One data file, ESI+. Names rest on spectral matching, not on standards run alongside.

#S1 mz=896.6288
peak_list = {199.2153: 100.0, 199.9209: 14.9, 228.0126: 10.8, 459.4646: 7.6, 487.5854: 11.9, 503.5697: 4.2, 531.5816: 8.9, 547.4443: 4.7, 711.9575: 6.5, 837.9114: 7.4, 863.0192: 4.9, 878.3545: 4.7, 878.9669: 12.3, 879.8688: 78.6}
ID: No annotation. Observed at 1749 s.

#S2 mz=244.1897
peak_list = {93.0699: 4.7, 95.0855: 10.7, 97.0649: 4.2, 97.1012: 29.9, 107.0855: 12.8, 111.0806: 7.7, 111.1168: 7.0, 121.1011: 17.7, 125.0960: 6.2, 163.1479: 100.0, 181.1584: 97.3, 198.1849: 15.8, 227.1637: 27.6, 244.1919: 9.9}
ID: Composition C13H26NO3+; not identified further. Observed at 1752 s.
Annotated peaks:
93.0699 C7H9+ loss of C6H17NO3
95.0855 C7H11+ loss of C6H15NO3
97.0649 C6H9O+ loss of C7H17NO2
97.1012 C7H13+ loss of C6H13NO3
107.0855 C8H11+ loss of C5H15NO3
111.0806 C7H11O+ loss of C6H15NO2
111.1168 C8H15+ loss of C5H11NO3
121.1011 C9H13+ loss of C4H13NO3
125.0960 C8H13O+ loss of C5H13NO2
163.1479 C12H19+ loss of CH7NO3
181.1584 C12H21O+ loss of CH5NO2
198.1849 C12H24NO+ loss of CH2O2
227.1637 C13H23O3+ loss of NH3
244.1919 precursor

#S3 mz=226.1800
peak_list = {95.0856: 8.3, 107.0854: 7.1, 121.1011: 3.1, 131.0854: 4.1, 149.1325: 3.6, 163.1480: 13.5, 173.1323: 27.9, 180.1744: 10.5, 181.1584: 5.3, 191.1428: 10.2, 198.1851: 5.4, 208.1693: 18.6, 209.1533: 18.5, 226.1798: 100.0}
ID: Composition C13H24NO2+; not identified further. Observed at 1753 s.
Annotated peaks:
95.0856 C7H11+ loss of C6H13NO2
107.0854 C8H11+ loss of C5H13NO2
121.1011 C9H13+ loss of C4H11NO2
131.0854 C10H11+ loss of C3H13NO2
149.1325 C11H17+ loss of C2H7NO2
163.1480 C12H19+ loss of CH5NO2
173.1323 C13H17+ loss of 2 H2O + NH3
180.1744 C12H22N+ loss of CH2O2
181.1584 C12H21O+ loss of CH3NO
191.1428 C13H19O+ loss of H2O + NH3
198.1851 C12H24NO+ loss of CO
208.1693 C13H22NO+ loss of H2O
209.1533 C13H21O2+ loss of NH3
226.1798 precursor

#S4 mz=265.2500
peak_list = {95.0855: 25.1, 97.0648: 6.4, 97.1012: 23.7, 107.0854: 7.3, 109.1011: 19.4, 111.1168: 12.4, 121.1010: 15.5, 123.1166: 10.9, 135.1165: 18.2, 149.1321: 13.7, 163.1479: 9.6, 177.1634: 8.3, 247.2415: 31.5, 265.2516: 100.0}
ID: Composition C18H33O+; not identified further. Class: Fatty Acyls. Observed at 1770 s.
Annotated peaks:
95.0855 C7H11+ loss of C11H22O
97.0648 C6H9O+ loss of C12H24
97.1012 C7H13+ loss of C11H20O
107.0854 C8H11+ loss of C10H22O
109.1011 C8H13+ loss of C10H20O
111.1168 C8H15+ loss of C10H18O
121.1010 C9H13+ loss of C9H20O
123.1166 C9H15+ loss of C9H18O
135.1165 C10H15+ loss of C8H18O
149.1321 C11H17+ loss of C7H16O
163.1479 C12H19+ loss of C6H14O
177.1634 C13H21+ loss of C5H12O
247.2415 C18H31+ loss of H2O
265.2516 precursor

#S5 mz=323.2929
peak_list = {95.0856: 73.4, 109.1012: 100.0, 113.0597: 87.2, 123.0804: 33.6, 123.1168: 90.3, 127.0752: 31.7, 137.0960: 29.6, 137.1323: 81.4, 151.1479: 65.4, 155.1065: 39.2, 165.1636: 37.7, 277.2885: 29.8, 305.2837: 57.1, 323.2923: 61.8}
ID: Tentative composition C21H39O2+. Observed at 1772 s.
Annotated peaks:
95.0856 C7H11+
109.1012 C8H13+
113.0597 C6H9O2+
123.0804 C8H11O+
123.1168 C9H15+
127.0752 C7H11O2+ loss of C14H28
137.0960 C9H13O+ loss of C12H26O
137.1323 C10H17+ loss of C11H22O2
151.1479 C11H19+ loss of C10H20O2
155.1065 C9H15O2+ loss of C12H24
165.1636 C12H21+ loss of C9H18O2
277.2885 C20H37+ loss of CH2O2
305.2837 C21H37O+ loss of H2O
323.2923 precursor

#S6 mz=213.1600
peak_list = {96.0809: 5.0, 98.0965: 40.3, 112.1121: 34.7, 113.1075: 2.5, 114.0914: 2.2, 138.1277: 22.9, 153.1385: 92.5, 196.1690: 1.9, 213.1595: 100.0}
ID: Likely formula C11H20N2O2 ([M+H]+, ion C11H21N2O2+). Observed at 1778 s.
Annotated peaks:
96.0809 C6H10N+ loss of C5H11NO2
98.0965 C6H12N+ loss of C5H9NO2
112.1121 C7H14N+ loss of C4H7NO2
138.1277 C9H16N+ loss of C2H5NO2
153.1385 C9H17N2+ loss of C2H4O2
213.1595 precursor

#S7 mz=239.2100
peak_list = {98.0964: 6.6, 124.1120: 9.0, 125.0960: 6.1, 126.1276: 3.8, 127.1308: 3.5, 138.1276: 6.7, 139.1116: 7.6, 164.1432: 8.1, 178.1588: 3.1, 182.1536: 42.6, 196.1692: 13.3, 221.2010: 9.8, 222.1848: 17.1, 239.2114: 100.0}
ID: Likely formula C14H26N2O ([M+H]+, ion C14H27N2O+). Observed at 1788 s.
Annotated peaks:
98.0964 C6H12N+ loss of C8H15NO
124.1120 C8H14N+ loss of C6H13NO
125.0960 C8H13O+ loss of C6H14N2
126.1276 C8H16N+ loss of C6H11NO
138.1276 C9H16N+ loss of C5H11NO
139.1116 C9H15O+ loss of C5H12N2
164.1432 C11H18N+ loss of C3H9NO
178.1588 C12H20N+ loss of C2H7NO
182.1536 C11H20NO+ loss of C3H7N
196.1692 C12H22NO+ loss of C2H5N
221.2010 C14H25N2+ loss of H2O
222.1848 C14H24NO+ loss of NH3
239.2114 precursor

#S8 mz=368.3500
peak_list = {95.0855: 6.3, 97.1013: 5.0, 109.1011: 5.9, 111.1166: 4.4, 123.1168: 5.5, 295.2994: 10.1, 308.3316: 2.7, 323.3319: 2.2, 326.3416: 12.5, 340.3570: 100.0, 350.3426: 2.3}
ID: Tentative composition C23H46NO2+. Observed at 1794 s.
Annotated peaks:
95.0855 C7H11+
97.1013 C7H13+
109.1011 C8H13+
111.1166 C8H15+
123.1168 C9H15+
295.2994 C20H39O+ loss of C3H7NO
326.3416 C21H44NO+ loss of C2H2O
340.3570 C22H46NO+ loss of CO

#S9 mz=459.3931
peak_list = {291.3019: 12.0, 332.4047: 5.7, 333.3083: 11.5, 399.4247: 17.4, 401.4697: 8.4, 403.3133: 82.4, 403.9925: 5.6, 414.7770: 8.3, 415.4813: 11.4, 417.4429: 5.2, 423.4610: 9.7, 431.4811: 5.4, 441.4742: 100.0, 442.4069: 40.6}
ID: No annotation. Observed at 1811 s.

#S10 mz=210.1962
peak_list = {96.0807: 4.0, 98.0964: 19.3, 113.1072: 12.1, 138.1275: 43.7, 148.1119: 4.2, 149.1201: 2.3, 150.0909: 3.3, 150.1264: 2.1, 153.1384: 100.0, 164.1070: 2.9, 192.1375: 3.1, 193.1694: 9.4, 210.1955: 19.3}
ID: Likely formula C12H23N3 ([M+H]+, ion C12H24N3+). Observed at 1824 s.
Annotated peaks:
96.0807 C6H10N+ loss of C6H14N2
98.0964 C6H12N+ loss of C6H12N2
113.1072 C6H13N2+ loss of C6H11N
138.1275 C9H16N+ loss of C3H8N2
153.1384 C9H17N2+ loss of C3H7N
193.1694 C12H21N2+ loss of NH3
210.1955 precursor

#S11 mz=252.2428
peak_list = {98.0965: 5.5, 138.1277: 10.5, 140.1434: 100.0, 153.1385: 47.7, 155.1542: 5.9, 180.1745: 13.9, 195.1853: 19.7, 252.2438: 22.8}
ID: Likely formula C15H29N3 ([M+H]+, ion C15H30N3+). Observed at 1848 s.
Annotated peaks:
98.0965 C6H12N+ loss of C9H18N2
138.1277 C9H16N+ loss of C6H14N2
140.1434 C9H18N+ loss of C6H12N2
153.1385 C9H17N2+ loss of C6H13N
155.1542 C9H19N2+ loss of C6H11N
180.1745 C12H22N+ loss of C3H8N2
195.1853 C12H23N2+ loss of C3H7N
252.2438 precursor

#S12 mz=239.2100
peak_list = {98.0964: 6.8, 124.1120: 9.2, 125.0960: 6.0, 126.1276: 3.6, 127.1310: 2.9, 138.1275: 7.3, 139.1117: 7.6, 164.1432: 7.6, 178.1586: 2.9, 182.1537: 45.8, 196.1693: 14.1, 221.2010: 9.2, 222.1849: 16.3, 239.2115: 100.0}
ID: Likely formula C14H26N2O ([M+H]+, ion C14H27N2O+). Observed at 1850 s.
Annotated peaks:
98.0964 C6H12N+ loss of C8H15NO
124.1120 C8H14N+ loss of C6H13NO
125.0960 C8H13O+ loss of C6H14N2
126.1276 C8H16N+ loss of C6H11NO
138.1275 C9H16N+ loss of C5H11NO
139.1117 C9H15O+ loss of C5H12N2
164.1432 C11H18N+ loss of C3H9NO
178.1586 C12H20N+ loss of C2H7NO
182.1537 C11H20NO+ loss of C3H7N
196.1693 C12H22NO+ loss of C2H5N
221.2010 C14H25N2+ loss of H2O
222.1849 C14H24NO+ loss of NH3
239.2115 precursor

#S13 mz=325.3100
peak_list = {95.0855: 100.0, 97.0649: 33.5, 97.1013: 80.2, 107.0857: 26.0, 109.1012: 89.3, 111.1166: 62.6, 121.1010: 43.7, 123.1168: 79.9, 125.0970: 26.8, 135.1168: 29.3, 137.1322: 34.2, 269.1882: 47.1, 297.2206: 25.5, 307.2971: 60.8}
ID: Likely formula C21H40O2 ([M+H]+, ion C21H41O2+). Observed at 1859 s.
Annotated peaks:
95.0855 C7H11+
97.0649 C6H9O+
97.1013 C7H13+
107.0857 C8H11+
109.1012 C8H13+
111.1166 C8H15+
121.1010 C9H13+
123.1168 C9H15+
125.0970 C8H13O+
135.1168 C10H15+ loss of C11H26O2
137.1322 C10H17+ loss of C11H24O2
307.2971 C21H39O+ loss of H2O

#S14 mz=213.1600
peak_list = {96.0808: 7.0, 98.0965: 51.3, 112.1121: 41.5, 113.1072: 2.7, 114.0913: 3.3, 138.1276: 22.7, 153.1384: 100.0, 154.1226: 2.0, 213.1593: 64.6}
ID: Likely formula C11H20N2O2 ([M+H]+, ion C11H21N2O2+). Observed at 1868 s.
Annotated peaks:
96.0808 C6H10N+ loss of C5H11NO2
98.0965 C6H12N+ loss of C5H9NO2
112.1121 C7H14N+ loss of C4H7NO2
138.1276 C9H16N+ loss of C2H5NO2
153.1384 C9H17N2+ loss of C2H4O2
213.1593 precursor

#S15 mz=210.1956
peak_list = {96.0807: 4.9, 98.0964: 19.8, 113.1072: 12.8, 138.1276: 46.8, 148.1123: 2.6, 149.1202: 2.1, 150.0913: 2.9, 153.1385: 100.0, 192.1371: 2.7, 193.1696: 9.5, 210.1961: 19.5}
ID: Composition C12H24N3+; not identified further. Observed at 1886 s.
Annotated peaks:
96.0807 C6H10N+ loss of C6H14N2
98.0964 C6H12N+ loss of C6H12N2
113.1072 C6H13N2+ loss of C6H11N
138.1276 C9H16N+ loss of C3H8N2
153.1385 C9H17N2+ loss of C3H7N
193.1696 C12H21N2+ loss of NH3
210.1961 precursor

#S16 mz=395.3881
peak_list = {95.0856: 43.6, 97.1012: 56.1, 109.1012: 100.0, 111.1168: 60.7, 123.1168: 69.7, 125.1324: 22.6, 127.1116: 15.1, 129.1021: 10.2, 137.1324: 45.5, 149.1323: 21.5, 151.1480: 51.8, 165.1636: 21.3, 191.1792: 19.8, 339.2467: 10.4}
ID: Best formula C26H50O2 as [M+H]+; not identified further. Observed at 1907 s.
Annotated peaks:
95.0856 C7H11+
97.1012 C7H13+
109.1012 C8H13+
111.1168 C8H15+
123.1168 C9H15+
125.1324 C9H17+
127.1116 C8H15O+
137.1324 C10H17+
149.1323 C11H17+
151.1480 C11H19+
165.1636 C12H21+
191.1792 C14H23+

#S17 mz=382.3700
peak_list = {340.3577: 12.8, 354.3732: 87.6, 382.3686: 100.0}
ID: Composition C24H48NO2+; not identified further. Observed at 1909 s.
Annotated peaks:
340.3577 C22H46NO+ loss of C2H2O
354.3732 C23H48NO+ loss of CO
382.3686 precursor

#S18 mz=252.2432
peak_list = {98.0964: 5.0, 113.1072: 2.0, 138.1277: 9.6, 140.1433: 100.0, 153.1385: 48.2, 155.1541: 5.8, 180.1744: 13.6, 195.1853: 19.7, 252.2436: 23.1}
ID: Likely formula C15H29N3 ([M+H]+, ion C15H30N3+). Observed at 1914 s.
Annotated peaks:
98.0964 C6H12N+ loss of C9H18N2
138.1277 C9H16N+ loss of C6H14N2
140.1433 C9H18N+ loss of C6H12N2
153.1385 C9H17N2+ loss of C6H13N
155.1541 C9H19N2+ loss of C6H11N
180.1744 C12H22N+ loss of C3H8N2
195.1853 C12H23N2+ loss of C3H7N
252.2436 precursor

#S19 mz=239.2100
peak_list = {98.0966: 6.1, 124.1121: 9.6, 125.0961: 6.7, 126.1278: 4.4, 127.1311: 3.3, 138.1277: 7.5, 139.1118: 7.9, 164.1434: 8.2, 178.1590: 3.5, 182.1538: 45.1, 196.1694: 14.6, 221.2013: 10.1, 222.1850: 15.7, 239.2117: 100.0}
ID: Composition C14H27N2O+; not identified further. Observed at 1918 s.
Annotated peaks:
98.0966 C6H12N+ loss of C8H15NO
124.1121 C8H14N+ loss of C6H13NO
125.0961 C8H13O+ loss of C6H14N2
126.1278 C8H16N+ loss of C6H11NO
138.1277 C9H16N+ loss of C5H11NO
139.1118 C9H15O+ loss of C5H12N2
164.1434 C11H18N+ loss of C3H9NO
178.1590 C12H20N+ loss of C2H7NO
182.1538 C11H20NO+ loss of C3H7N
196.1694 C12H22NO+ loss of C2H5N
221.2013 C14H25N2+ loss of H2O
222.1850 C14H24NO+ loss of NH3
239.2117 precursor

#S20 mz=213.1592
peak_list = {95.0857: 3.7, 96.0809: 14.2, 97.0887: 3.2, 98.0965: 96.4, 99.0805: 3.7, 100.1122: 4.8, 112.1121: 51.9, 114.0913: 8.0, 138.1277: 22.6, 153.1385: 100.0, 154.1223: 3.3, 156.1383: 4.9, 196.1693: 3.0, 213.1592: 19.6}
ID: Likely formula C11H20N2O2 ([M+H]+, ion C11H21N2O2+). Observed at 1940 s.
Annotated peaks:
96.0809 C6H10N+ loss of C5H11NO2
98.0965 C6H12N+ loss of C5H9NO2
100.1122 C6H14N+ loss of C5H7NO2
112.1121 C7H14N+ loss of C4H7NO2
114.0913 C6H12NO+ loss of C5H9NO
138.1277 C9H16N+ loss of C2H5NO2
153.1385 C9H17N2+ loss of C2H4O2
156.1383 C9H18NO+ loss of C2H3NO
213.1592 precursor

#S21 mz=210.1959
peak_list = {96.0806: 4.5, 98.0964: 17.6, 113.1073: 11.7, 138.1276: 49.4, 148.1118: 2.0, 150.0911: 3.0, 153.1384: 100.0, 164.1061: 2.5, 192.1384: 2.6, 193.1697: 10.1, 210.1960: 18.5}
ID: Likely formula C12H23N3 ([M+H]+, ion C12H24N3+). Observed at 1950 s.
Annotated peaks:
96.0806 C6H10N+ loss of C6H14N2
98.0964 C6H12N+ loss of C6H12N2
113.1073 C6H13N2+ loss of C6H11N
138.1276 C9H16N+ loss of C3H8N2
153.1384 C9H17N2+ loss of C3H7N
193.1697 C12H21N2+ loss of NH3
210.1960 precursor

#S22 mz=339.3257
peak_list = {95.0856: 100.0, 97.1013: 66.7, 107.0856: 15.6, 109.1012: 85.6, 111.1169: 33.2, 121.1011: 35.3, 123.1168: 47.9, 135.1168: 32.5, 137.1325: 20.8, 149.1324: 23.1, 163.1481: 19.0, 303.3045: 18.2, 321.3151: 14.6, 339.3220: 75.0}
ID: [M+H]+ of C22H42O2. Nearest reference: FA 22:1; the fit is partial. Belongs to fatty acid. Observed at 1964 s.
Annotated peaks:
95.0856 C7H11+
97.1013 C7H13+
107.0856 C8H11+
109.1012 C8H13+
111.1169 C8H15+
121.1011 C9H13+
123.1168 C9H15+
135.1168 C10H15+
137.1325 C10H17+
149.1324 C11H17+ loss of C11H26O2
163.1481 C12H19+ loss of C10H24O2
303.3045 C22H39+ loss of 2 H2O
321.3151 C22H41O+ loss of H2O
339.3220 precursor

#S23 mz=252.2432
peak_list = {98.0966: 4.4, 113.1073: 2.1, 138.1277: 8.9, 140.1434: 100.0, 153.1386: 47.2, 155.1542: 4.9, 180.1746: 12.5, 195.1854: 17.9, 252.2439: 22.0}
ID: Likely formula C15H29N3 ([M+H]+, ion C15H30N3+). Observed at 1978 s.
Annotated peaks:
98.0966 C6H12N+ loss of C9H18N2
138.1277 C9H16N+ loss of C6H14N2
140.1434 C9H18N+ loss of C6H12N2
153.1386 C9H17N2+ loss of C6H13N
155.1542 C9H19N2+ loss of C6H11N
180.1746 C12H22N+ loss of C3H8N2
195.1854 C12H23N2+ loss of C3H7N
252.2439 precursor

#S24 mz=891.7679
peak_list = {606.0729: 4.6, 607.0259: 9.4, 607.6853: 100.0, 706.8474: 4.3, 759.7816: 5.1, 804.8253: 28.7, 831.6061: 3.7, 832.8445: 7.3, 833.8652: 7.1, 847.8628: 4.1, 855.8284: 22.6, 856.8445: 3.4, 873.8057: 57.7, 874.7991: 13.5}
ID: No confident match or formula. Observed at 1986 s.

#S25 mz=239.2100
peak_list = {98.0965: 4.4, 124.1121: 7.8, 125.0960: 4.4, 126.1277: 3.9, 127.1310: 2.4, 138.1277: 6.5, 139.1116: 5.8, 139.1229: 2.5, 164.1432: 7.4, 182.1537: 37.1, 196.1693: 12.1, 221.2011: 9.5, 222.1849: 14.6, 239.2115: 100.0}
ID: Likely formula C14H26N2O ([M+H]+, ion C14H27N2O+). Observed at 1997 s.
Annotated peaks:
98.0965 C6H12N+ loss of C8H15NO
124.1121 C8H14N+ loss of C6H13NO
125.0960 C8H13O+ loss of C6H14N2
126.1277 C8H16N+ loss of C6H11NO
138.1277 C9H16N+ loss of C5H11NO
139.1116 C9H15O+ loss of C5H12N2
139.1229 C8H15N2+ loss of C6H12O
164.1432 C11H18N+ loss of C3H9NO
182.1537 C11H20NO+ loss of C3H7N
196.1693 C12H22NO+ loss of C2H5N
221.2011 C14H25N2+ loss of H2O
222.1849 C14H24NO+ loss of NH3
239.2115 precursor

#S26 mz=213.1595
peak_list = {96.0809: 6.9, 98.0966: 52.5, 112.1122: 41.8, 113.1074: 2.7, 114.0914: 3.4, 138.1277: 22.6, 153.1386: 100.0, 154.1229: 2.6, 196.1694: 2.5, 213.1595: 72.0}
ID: Likely formula C11H20N2O2 ([M+H]+, ion C11H21N2O2+). Observed at 2001 s.
Annotated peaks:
96.0809 C6H10N+ loss of C5H11NO2
98.0966 C6H12N+ loss of C5H9NO2
112.1122 C7H14N+ loss of C4H7NO2
138.1277 C9H16N+ loss of C2H5NO2
153.1386 C9H17N2+ loss of C2H4O2
213.1595 precursor

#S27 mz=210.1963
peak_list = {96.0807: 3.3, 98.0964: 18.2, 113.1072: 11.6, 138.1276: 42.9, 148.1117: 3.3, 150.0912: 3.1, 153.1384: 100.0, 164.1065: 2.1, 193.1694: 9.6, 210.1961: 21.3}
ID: Likely formula C12H23N3 ([M+H]+, ion C12H24N3+). Observed at 2012 s.
Annotated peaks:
98.0964 C6H12N+ loss of C6H12N2
113.1072 C6H13N2+ loss of C6H11N
138.1276 C9H16N+ loss of C3H8N2
153.1384 C9H17N2+ loss of C3H7N
193.1694 C12H21N2+ loss of NH3
210.1961 precursor

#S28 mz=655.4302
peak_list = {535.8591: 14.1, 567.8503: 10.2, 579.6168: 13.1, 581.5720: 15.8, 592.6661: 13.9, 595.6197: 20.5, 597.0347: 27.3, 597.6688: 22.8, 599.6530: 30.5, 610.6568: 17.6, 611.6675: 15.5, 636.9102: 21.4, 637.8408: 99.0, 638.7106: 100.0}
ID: No annotation. Observed at 2021 s.

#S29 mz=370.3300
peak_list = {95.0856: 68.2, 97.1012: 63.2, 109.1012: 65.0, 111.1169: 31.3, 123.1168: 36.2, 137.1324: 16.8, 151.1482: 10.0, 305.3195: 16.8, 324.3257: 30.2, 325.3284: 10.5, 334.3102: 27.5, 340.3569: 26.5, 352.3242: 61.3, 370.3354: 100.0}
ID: Likely formula C22H43NO3 ([M+H]+, ion C22H44NO3+). Observed at 2023 s.
Annotated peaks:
95.0856 C7H11+
97.1012 C7H13+
109.1012 C8H13+
111.1169 C8H15+
123.1168 C9H15+
137.1324 C10H17+
151.1482 C11H19+
324.3257 C21H42NO+ loss of CH2O2
334.3102 C22H40NO+ loss of 2 H2O
370.3354 precursor

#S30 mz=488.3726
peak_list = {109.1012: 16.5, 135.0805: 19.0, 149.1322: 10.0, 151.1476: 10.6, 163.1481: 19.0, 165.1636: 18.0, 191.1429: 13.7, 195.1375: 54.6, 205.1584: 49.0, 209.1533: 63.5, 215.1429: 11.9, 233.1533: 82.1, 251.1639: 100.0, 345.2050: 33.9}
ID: Likely formula C30H46O4 ([M+NH4]+, ion C30H50NO4+). Observed at 2033 s.
Annotated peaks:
109.1012 C8H13+
135.0805 C9H11O+
149.1322 C11H17+
151.1476 C11H19+
163.1481 C12H19+
165.1636 C12H21+
191.1429 C13H19O+
195.1375 C12H19O2+
205.1584 C14H21O+
209.1533 C13H21O2+
215.1429 C15H19O+
233.1533 C15H21O2+
251.1639 C15H23O3+
345.2050 C21H29O4+ loss of C9H21N

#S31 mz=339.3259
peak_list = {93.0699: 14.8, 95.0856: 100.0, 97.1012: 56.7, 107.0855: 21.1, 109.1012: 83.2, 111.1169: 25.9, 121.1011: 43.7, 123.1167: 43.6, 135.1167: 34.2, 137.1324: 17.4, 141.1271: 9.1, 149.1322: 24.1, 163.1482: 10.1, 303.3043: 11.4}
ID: Composition C22H43O2+; not identified further. Observed at 2036 s.
Annotated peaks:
93.0699 C7H9+
95.0856 C7H11+
97.1012 C7H13+
107.0855 C8H11+
109.1012 C8H13+
111.1169 C8H15+
121.1011 C9H13+
123.1167 C9H15+
135.1167 C10H15+
137.1324 C10H17+
141.1271 C9H17O+ loss of C13H26O
149.1322 C11H17+ loss of C11H26O2
163.1482 C12H19+ loss of C10H24O2
303.3043 C22H39+ loss of 2 H2O

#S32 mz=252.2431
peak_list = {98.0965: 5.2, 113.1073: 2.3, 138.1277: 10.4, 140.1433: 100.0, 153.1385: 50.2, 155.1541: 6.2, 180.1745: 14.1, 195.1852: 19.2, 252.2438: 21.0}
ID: Likely formula C15H29N3 ([M+H]+, ion C15H30N3+). Observed at 2040 s.
Annotated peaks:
98.0965 C6H12N+ loss of C9H18N2
138.1277 C9H16N+ loss of C6H14N2
140.1433 C9H18N+ loss of C6H12N2
153.1385 C9H17N2+ loss of C6H13N
155.1541 C9H19N2+ loss of C6H11N
180.1745 C12H22N+ loss of C3H8N2
195.1852 C12H23N2+ loss of C3H7N
252.2438 precursor

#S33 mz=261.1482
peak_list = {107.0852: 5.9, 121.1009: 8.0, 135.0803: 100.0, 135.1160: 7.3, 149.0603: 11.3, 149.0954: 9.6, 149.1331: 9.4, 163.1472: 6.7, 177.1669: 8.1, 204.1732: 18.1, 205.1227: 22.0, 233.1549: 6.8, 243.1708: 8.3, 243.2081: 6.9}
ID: Composition C16H21O3+; not identified further. Observed at 2043 s.
Annotated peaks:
107.0852 C8H11+ loss of C8H10O3
121.1009 C9H13+ loss of C7H8O3
135.0803 C9H11O+ loss of C7H10O2
135.1160 C10H15+ loss of C6H6O3
149.0603 C9H9O2+ loss of C7H12O
149.0954 C10H13O+ loss of C6H8O2
149.1331 C11H17+ loss of C5H4O3
163.1472 C12H19+ loss of C4H2O3
205.1227 C13H17O2+ loss of C3H4O
233.1549 C15H21O2+ loss of CO

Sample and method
Species: Homo sapiens
MS platform: LTQ Orbitrap Velos
Sample metadata: method: lipidomics LC-MS/MS positive mode, HSS T3 column, LTQ Orbitrap Velos; time: 48 h; treatment: mock infection; material: primary human airway epithelial cells
Data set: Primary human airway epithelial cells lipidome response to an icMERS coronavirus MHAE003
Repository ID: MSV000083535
